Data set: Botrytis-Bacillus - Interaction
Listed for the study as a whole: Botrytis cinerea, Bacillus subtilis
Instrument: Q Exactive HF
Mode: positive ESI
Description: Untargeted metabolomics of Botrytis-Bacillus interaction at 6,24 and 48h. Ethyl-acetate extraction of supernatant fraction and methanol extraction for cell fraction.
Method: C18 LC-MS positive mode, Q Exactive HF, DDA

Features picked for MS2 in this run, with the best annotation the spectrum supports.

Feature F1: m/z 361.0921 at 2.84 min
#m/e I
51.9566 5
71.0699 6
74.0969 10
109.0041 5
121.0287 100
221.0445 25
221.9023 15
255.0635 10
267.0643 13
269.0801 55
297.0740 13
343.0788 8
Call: Not annotated.

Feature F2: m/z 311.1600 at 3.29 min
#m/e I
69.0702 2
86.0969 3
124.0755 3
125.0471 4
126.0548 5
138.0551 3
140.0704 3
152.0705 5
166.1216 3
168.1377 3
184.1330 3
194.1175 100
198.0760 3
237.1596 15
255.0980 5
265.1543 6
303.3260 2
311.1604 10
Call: C15H23N2O5+; most likely C15H22N2O5 as [M+H]+. No structure assigned. Estimated probability 0.74.
Peak assignments: 126.0548 C6H8NO2+ | 152.0705 C8H10NO2+ | 194.1175 C11H16NO2+ | 237.1596 C13H21N2O2+ (loss of C2H2O3) | 255.0980 C11H15N2O5+ (loss of C4H8) | 265.1543 C14H21N2O3+ (loss of CH2O2) | 311.1604 C15H23N2O5+ precursor

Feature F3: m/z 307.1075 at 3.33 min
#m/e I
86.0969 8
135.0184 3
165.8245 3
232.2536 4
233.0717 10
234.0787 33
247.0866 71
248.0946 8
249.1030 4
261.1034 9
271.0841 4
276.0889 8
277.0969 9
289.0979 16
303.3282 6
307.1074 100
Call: C18H15N2O3+; most likely C18H14N2O3 as [M+H]+. No structure assigned. Estimated probability 0.94.
Peak assignments: 233.0717 C15H9N2O+ (loss of C3H6O2) | 234.0787 C15H10N2O+• | 247.0866 C16H11N2O+ (loss of C2H4O2) | 248.0946 C16H12N2O+• | 249.1030 C16H13N2O+ (loss of C2H2O2) | 261.1034 C17H13N2O+ (loss of CH2O2) | 276.0889 C17H12N2O2+• | 277.0969 C17H13N2O2+ (loss of CH2O) | 289.0979 C18H13N2O2+ (loss of H2O) | 307.1074 C18H15N2O3+ precursor

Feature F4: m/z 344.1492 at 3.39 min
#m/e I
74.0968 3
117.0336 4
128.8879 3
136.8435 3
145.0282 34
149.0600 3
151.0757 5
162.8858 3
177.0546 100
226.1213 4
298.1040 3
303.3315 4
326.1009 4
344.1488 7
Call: Ion formula C19H22NO5+; adduct and structure open. Estimated probability 1.00.
Peak assignments: 145.0282 C9H5O2+ | 151.0757 C9H11O2+ | 177.0546 C10H9O3+ | 344.1488 C19H22NO5+ precursor

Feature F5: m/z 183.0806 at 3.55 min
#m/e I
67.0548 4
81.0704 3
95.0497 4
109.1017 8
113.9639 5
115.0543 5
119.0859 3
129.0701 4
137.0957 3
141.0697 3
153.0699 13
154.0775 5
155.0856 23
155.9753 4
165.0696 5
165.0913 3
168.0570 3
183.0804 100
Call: Ion formula C13H11O+; adduct and structure open. Estimated probability 1.00.
Peak assignments: 67.0548 C5H7+ | 95.0497 C6H7O+ (loss of C7H4) | 115.0543 C9H7+ (loss of C4H4O) | 129.0701 C10H9+ (loss of C3H2O) | 141.0697 C11H9+ (loss of C2H2O) | 153.0699 C12H9+ (loss of CH2O) | 154.0775 C12H10+• | 155.0856 C12H11+ (loss of CO) | 165.0696 C13H9+ (loss of H2O) | 168.0570 C12H8O+• | 183.0804 C13H11O+ precursor

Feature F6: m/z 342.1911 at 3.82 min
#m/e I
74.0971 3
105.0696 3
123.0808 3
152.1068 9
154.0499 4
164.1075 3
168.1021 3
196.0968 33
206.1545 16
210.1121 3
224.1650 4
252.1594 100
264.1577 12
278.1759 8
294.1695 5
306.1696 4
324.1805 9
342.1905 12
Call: Ion formula C17H28NO6+; adduct and structure open. Estimated probability 1.00.
Peak assignments: 152.1068 C9H14NO+ | 196.0968 C10H14NO3+ | 206.1545 C13H20NO+ | 224.1650 C13H22NO2+ | 252.1594 C14H22NO3+ (loss of C3H6O3) | 278.1759 C16H24NO3+ (loss of CH2O2 + H2O) | 324.1805 C17H26NO5+ (loss of H2O) | 342.1905 C17H28NO6+ precursor

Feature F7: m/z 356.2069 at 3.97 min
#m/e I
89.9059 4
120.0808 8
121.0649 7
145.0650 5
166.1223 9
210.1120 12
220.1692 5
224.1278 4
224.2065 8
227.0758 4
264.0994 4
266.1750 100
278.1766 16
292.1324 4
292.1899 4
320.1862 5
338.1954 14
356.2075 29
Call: Ion formula C18H30NO6+; adduct and structure open. Estimated probability 0.99.
Peak assignments: 120.0808 C8H10N+ | 121.0649 C8H9O+ | 145.0650 C10H9O+ | 166.1223 C10H16NO+ | 210.1120 C11H16NO3+ | 220.1692 C14H22NO+ | 224.1278 C12H18NO3+ | 266.1750 C15H24NO3+ (loss of C3H6O3) | 278.1766 C16H24NO3+ (loss of C2H6O3) | 320.1862 C18H26NO4+ (loss of 2 H2O) | 356.2075 C18H30NO6+ precursor

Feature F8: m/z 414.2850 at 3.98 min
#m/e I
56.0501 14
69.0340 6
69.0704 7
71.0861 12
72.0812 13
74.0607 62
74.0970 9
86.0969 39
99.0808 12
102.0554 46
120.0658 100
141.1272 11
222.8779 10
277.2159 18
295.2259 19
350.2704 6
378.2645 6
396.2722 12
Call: Level 3: related to FA 16:1 amide of homoserine, with +C2H2O2 (+58.0055 Da). So [M+H]+ of C22H39NO6. The formula is firmer than the structure.
Peak assignments: 56.0501 C3H6N+ | 69.0704 C5H9+ | 74.0607 C3H8NO+ | 102.0554 C4H8NO2+ | 120.0658 C4H10NO3+ | 277.2159 C18H29O2+ | 350.2704 C21H36NO3+ (loss of CH2O2 + H2O) | 378.2645 C22H36NO4+ (loss of 2 H2O)

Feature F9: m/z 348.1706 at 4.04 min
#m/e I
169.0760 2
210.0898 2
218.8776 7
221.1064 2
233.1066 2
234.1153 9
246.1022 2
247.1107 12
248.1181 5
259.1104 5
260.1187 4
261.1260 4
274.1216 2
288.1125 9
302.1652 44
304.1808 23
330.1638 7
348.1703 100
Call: C21H22N3O2+; most likely C21H21N3O2 as [M+H]+. No structure assigned. Estimated probability 0.87.
Structure candidates for C21H21N3O2 [M+H]+, most likely first: CC(C)C(Nc1cnc(-c2ccccc2)c(-c2ccccc2)n1)C(=O)O (in silico) (16%) | none of these (84%)
Peak assignments: 169.0760 C11H9N2+ | 234.1153 C16H14N2+• | 246.1022 C16H12N3+ | 247.1107 C16H13N3+• | 248.1181 C16H14N3+ | 259.1104 C17H13N3+• | 260.1187 C17H14N3+ (loss of C4H8O2) | 302.1652 C20H20N3+ (loss of CH2O2) | 304.1808 C20H22N3+ (loss of CO2) | 348.1703 C21H22N3O2+ precursor

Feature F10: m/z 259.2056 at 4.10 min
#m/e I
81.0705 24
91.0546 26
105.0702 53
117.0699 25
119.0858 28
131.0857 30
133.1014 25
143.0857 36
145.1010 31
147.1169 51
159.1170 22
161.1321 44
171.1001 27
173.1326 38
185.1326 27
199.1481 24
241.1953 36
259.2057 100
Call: Ion formula C18H27O+; adduct and structure open. Class: Fatty Acyls. Estimated probability 1.00.
Peak assignments: 81.0705 C6H9+ | 91.0546 C7H7+ | 105.0702 C8H9+ | 117.0699 C9H9+ | 119.0858 C9H11+ | 131.0857 C10H11+ | 133.1014 C10H13+ | 143.0857 C11H11+ | 145.1010 C11H13+ | 147.1169 C11H15+ | 159.1170 C12H15+ | 161.1321 C12H17+ (loss of C6H10O) | 173.1326 C13H17+ (loss of C5H10O) | 185.1326 C14H17+ (loss of C4H10O) | 199.1481 C15H19+ (loss of C3H8O) | 241.1953 C18H25+ (loss of H2O) | 259.2057 C18H27O+ precursor

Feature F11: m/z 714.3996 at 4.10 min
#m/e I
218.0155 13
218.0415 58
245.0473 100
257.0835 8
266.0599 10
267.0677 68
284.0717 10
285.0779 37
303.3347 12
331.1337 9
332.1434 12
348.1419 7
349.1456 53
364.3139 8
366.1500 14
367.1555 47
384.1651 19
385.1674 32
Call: Not annotated.

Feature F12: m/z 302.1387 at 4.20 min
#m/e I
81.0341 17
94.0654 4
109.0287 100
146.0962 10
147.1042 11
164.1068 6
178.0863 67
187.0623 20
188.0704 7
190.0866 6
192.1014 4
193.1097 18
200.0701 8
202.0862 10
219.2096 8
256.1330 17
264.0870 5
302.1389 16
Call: C17H20NO4+; most likely C17H19NO4 as [M+H]+. No structure assigned. Estimated probability 0.93.
Peak assignments: 81.0341 C5H5O+ | 94.0654 C6H8N+ | 109.0287 C6H5O2+ | 146.0962 C10H12N+ | 147.1042 C10H13N+• | 164.1068 C10H14NO+ | 178.0863 C10H12NO2+ | 187.0623 C11H9NO2+• | 188.0704 C11H10NO2+ | 190.0866 C11H12NO2+ | 192.1014 C11H14NO2+ | 193.1097 C11H15NO2+• | 200.0701 C12H10NO2+ | 202.0862 C12H12NO2+ | 256.1330 C16H18NO2+ (loss of CH2O2) | 302.1389 C17H20NO4+ precursor

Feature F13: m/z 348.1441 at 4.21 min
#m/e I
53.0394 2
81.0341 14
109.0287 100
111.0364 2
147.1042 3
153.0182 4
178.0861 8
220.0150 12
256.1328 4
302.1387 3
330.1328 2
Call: Ion formula C18H22NO6+; adduct and structure open. Estimated probability 0.99.
Peak assignments: 81.0341 C5H5O+ | 109.0287 C6H5O2+ | 178.0861 C10H12NO2+

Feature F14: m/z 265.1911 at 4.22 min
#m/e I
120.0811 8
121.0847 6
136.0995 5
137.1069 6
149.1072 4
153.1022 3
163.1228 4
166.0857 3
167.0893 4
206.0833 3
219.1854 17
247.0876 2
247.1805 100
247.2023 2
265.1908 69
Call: Ion formula C15H25N2O2+; adduct and structure open. Estimated probability 1.00.
Peak assignments: 120.0811 C8H10N+ | 137.1069 C8H13N2+ | 149.1072 C9H13N2+ | 163.1228 C10H15N2+ | 219.1854 C14H23N2+ (loss of CH2O2) | 247.1805 C15H23N2O+ (loss of H2O) | 265.1908 C15H25N2O2+ precursor

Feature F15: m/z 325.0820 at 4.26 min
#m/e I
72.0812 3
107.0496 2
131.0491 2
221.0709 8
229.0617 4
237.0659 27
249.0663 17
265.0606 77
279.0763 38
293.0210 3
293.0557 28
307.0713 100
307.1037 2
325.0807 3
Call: C17H13N2O5+; most likely C17H12N2O5 as [M+H]+. No structure assigned. Estimated probability 0.97.
Peak assignments: 221.0709 C14H9N2O+ | 237.0659 C14H9N2O2+ (loss of C3H4O3) | 249.0663 C15H9N2O2+ (loss of C2H4O3) | 265.0606 C15H9N2O3+ (loss of C2H4O2) | 279.0763 C16H11N2O3+ (loss of CH2O2) | 293.0557 C16H9N2O4+ (loss of CH4O) | 307.0713 C17H11N2O4+ (loss of H2O) | 325.0807 C17H13N2O5+ precursor

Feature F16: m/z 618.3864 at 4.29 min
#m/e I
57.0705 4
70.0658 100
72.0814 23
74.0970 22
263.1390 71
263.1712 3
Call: No confident match or formula.

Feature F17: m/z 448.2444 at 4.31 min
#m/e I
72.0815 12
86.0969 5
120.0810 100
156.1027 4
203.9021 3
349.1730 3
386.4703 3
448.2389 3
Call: C23H34N3O6+; most likely C23H33N3O6 as [M+H]+. No structure assigned. Estimated probability 0.97.
Peak assignments: 72.0815 C4H10N+ | 86.0969 C5H12N+ | 120.0810 C8H10N+ | 156.1027 C8H14NO2+

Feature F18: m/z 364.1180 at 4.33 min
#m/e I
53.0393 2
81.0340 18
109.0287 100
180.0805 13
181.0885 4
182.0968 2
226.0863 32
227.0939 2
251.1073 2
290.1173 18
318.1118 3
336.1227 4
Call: Ion formula C21H18NO5+; adduct and structure open. Estimated probability 0.97.
Peak assignments: 81.0340 C5H5O+ | 109.0287 C6H5O2+ | 180.0805 C13H10N+ | 226.0863 C14H12NO2+ | 290.1173 C19H16NO2+ (loss of C2H2O3)

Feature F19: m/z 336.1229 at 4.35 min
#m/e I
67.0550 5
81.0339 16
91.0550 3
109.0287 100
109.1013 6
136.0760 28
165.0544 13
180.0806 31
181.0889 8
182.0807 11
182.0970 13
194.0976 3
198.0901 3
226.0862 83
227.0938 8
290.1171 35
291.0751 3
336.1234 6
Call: Ion formula C20H18NO4+; adduct and structure open. Estimated probability 0.99.
Peak assignments: 67.0550 C5H7+ | 81.0339 C5H5O+ | 109.0287 C6H5O2+ | 136.0760 C8H10NO+ | 165.0544 C9H9O3+ | 180.0806 C13H10N+ | 182.0807 C9H12NO3+ | 182.0970 C13H12N+ | 226.0862 C14H12NO2+ | 336.1234 C20H18NO4+ precursor

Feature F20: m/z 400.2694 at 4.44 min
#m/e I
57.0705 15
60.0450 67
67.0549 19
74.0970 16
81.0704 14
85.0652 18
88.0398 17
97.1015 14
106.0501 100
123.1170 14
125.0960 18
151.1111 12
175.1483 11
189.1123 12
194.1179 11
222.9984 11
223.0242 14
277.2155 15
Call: C21H38NO6+; most likely C21H37NO6 as [M+H]+. No structure assigned. Estimated probability 0.94.
Peak assignments: 57.0705 C4H9+ | 60.0450 C2H6NO+ | 67.0549 C5H7+ | 74.0970 C4H12N+ | 81.0704 C6H9+ | 85.0652 C5H9O+ | 88.0398 C3H6NO2+ | 97.1015 C7H13+ | 106.0501 C3H8NO3+ | 123.1170 C9H15+ | 125.0960 C8H13O+ | 151.1111 C10H15O+ | 175.1483 C13H19+ | 189.1123 C9H17O4+ | 194.1179 C11H16NO2+

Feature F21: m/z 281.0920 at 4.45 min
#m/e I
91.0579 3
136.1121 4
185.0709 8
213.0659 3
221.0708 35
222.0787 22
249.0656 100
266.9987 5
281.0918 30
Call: Ion formula C16H13N2O3+; adduct and structure open. Class: Harmala alkaloids. Estimated probability 0.99.
Peak assignments: 185.0709 C11H9N2O+ (loss of C5H4O2) | 221.0708 C14H9N2O+ (loss of C2H4O2) | 222.0787 C14H10N2O+• | 249.0656 C15H9N2O2+ (loss of CH4O) | 281.0918 C16H13N2O3+ precursor

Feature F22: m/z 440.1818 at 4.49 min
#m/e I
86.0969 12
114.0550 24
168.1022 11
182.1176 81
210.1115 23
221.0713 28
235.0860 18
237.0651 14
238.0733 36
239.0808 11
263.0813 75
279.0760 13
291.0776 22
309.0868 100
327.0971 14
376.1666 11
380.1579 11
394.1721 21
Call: C23H26N3O6+; most likely C23H25N3O6 as [M+H]+. No structure assigned. Estimated probability 0.95.
Peak assignments: 86.0969 C5H12N+ | 114.0550 C5H8NO2+ | 168.1022 C9H14NO2+ | 182.1176 C10H16NO2+ | 221.0713 C14H9N2O+ | 238.0733 C14H10N2O2+• | 263.0813 C16H11N2O2+ | 279.0760 C16H11N2O3+ | 291.0776 C17H11N2O3+ | 309.0868 C17H13N2O4+ | 376.1666 C22H22N3O3+ (loss of CH2O2 + H2O)

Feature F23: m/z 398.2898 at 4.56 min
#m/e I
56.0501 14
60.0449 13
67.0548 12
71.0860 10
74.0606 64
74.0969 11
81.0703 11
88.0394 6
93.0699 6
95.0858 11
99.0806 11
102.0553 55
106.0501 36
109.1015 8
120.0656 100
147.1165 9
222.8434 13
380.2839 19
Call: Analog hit: FA 14:1 amide of threonine | [M+H]+ | delta +70.0419 | +C4H6O. That gives C22H39NO5 ([M+H]+). The scaffold is a hypothesis.
Peak assignments: 56.0501 C3H6N+ | 60.0449 C2H6NO+ | 67.0548 C5H7+ | 74.0606 C3H8NO+ | 81.0703 C6H9+ | 88.0394 C3H6NO2+ | 93.0699 C7H9+ | 95.0858 C7H11+ | 102.0553 C4H8NO2+ | 106.0501 C3H8NO3+ | 109.1015 C8H13+ | 120.0656 C4H10NO3+

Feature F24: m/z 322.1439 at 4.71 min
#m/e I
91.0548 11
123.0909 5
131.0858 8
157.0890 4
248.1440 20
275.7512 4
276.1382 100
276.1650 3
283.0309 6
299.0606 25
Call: C20H20NO3+; most likely C20H19NO3 as [M+H]+. No structure assigned. Estimated probability 0.94.
Peak assignments: 91.0548 C7H7+ | 131.0858 C10H11+ | 248.1440 C18H18N+ (loss of C2H2O3) | 276.1382 C19H18NO+ (loss of CH2O2)

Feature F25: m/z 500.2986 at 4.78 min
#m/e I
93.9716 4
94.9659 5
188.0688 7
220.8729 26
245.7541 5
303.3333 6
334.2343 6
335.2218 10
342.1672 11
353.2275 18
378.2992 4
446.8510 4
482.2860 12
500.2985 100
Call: Not annotated.

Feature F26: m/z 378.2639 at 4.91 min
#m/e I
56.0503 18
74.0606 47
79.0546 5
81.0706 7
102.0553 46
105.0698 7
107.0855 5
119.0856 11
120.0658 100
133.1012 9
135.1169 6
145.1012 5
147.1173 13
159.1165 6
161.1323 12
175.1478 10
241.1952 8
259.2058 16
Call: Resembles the [M+H]+ spectrum of FA 20:4 amide of threonine (m/z 406.2952); the precursor differs by -C2H4. Formula C22H35NO4, [M+H]+. Most simply C2H4 fewer (chain two carbons shorter), position undetermined.
Peak assignments: 56.0503 C3H6N+ | 74.0606 C3H8NO+ | 79.0546 C6H7+ | 81.0706 C6H9+ | 102.0553 C4H8NO2+ | 105.0698 C8H9+ | 107.0855 C8H11+ | 119.0856 C9H11+ | 120.0658 C4H10NO3+ | 133.1012 C10H13+ | 135.1169 C10H15+ | 145.1012 C11H13+ | 147.1173 C11H15+ | 159.1165 C12H15+ | 161.1323 C12H17+ | 175.1478 C13H19+ | 241.1952 C18H25+ | 259.2058 C18H27O+

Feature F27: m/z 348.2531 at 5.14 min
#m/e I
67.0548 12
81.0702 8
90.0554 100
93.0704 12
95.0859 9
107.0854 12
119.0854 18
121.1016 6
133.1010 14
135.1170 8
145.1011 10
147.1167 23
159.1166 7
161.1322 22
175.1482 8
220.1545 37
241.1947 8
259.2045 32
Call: Ion formula C21H34NO3+; adduct and structure open. Estimated probability 1.00.
Peak assignments: 67.0548 C5H7+ | 81.0702 C6H9+ | 90.0554 C3H8NO2+ | 93.0704 C7H9+ | 95.0859 C7H11+ | 107.0854 C8H11+ | 119.0854 C9H11+ | 121.1016 C9H13+ | 133.1010 C10H13+ | 135.1170 C10H15+ | 145.1011 C11H13+ | 147.1167 C11H15+ | 159.1166 C12H15+ | 161.1322 C12H17+ | 175.1482 C13H19+ | 241.1947 C18H25+

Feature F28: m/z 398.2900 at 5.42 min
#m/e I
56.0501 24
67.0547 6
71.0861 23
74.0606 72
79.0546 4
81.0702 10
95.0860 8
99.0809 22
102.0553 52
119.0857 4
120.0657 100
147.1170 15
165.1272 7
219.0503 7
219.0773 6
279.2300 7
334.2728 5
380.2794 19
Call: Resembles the [M+H-H2O]+ spectrum of 3-hydroxyhexadecanoyl threonine (CCCCCCCCCCCCCC(O)CC(=O)NC(C(=O)O)C(C)O, m/z 356.2795); the precursor differs by +C2H2O. That gives C22H40NO5+. The link is tentative.
Peak assignments: 56.0501 C3H6N+ | 67.0547 C5H7+ | 71.0861 C5H11+ | 74.0606 C3H8NO+ | 79.0546 C6H7+ | 81.0702 C6H9+ | 95.0860 C7H11+ | 99.0809 C6H11O+ | 102.0553 C4H8NO2+ | 120.0657 C4H10NO3+ | 165.1272 C11H17O+ | 380.2794 C22H38NO4+ (loss of H2O)

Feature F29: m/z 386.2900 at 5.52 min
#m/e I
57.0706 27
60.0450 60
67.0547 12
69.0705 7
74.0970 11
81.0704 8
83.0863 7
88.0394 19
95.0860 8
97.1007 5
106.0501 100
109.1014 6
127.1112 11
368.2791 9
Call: C21H40NO5+; most likely C21H39NO5 as [M+H]+. No structure assigned. Estimated probability 0.98.
Peak assignments: 57.0706 C4H9+ | 60.0450 C2H6NO+ | 67.0547 C5H7+ | 69.0705 C5H9+ | 74.0970 C4H12N+ | 81.0704 C6H9+ | 83.0863 C6H11+ | 88.0394 C3H6NO2+ | 95.0860 C7H11+ | 97.1007 C7H13+ | 106.0501 C3H8NO3+ | 109.1014 C8H13+ | 127.1112 C8H15O+
